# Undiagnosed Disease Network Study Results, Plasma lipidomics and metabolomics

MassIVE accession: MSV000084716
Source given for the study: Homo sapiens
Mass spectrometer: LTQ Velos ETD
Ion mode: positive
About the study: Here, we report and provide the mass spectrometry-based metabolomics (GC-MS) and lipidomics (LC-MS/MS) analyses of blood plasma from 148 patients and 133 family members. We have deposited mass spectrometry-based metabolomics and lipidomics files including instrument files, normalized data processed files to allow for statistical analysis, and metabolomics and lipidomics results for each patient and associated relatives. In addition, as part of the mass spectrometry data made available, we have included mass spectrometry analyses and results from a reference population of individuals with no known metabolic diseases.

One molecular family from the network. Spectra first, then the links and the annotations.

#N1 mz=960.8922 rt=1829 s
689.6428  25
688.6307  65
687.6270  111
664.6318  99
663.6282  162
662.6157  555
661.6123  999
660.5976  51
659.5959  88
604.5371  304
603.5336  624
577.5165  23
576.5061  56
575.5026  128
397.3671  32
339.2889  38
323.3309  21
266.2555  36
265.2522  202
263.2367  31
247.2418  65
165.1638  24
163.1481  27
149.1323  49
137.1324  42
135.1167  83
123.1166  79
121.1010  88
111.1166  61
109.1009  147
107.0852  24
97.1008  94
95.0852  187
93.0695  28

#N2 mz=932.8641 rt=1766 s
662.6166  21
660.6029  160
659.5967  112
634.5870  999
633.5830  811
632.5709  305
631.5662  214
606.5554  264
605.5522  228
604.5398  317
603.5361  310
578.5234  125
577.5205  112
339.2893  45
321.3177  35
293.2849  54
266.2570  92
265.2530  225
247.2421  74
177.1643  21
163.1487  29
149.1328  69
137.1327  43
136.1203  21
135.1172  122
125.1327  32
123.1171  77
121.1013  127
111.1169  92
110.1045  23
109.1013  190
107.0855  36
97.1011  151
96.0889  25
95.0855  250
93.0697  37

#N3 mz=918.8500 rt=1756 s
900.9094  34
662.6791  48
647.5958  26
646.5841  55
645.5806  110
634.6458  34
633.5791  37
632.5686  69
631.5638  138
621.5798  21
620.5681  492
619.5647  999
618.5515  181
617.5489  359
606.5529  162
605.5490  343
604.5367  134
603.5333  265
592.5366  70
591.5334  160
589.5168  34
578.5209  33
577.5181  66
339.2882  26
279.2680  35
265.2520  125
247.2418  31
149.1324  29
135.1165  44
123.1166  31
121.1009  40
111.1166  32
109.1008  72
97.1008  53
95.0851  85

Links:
N1 - N2: 28.0281 (+C2H4)
N2 - N3: 14.0141 (+CH2)

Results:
N1: Assigned ions: 661.6123 C43H81O4+, 603.5336 C39H71O4+. Lipid: TG 58:2 (C61H114O6, [M+NH4]+).
N2: Level 3: TG 56:2 | C59H110O6 | [M+NH4]+.
N3: Ion C58H112NO6+, likely [M+NH4]+ of C58H108O6; structure open. Class: Glycerolipids.
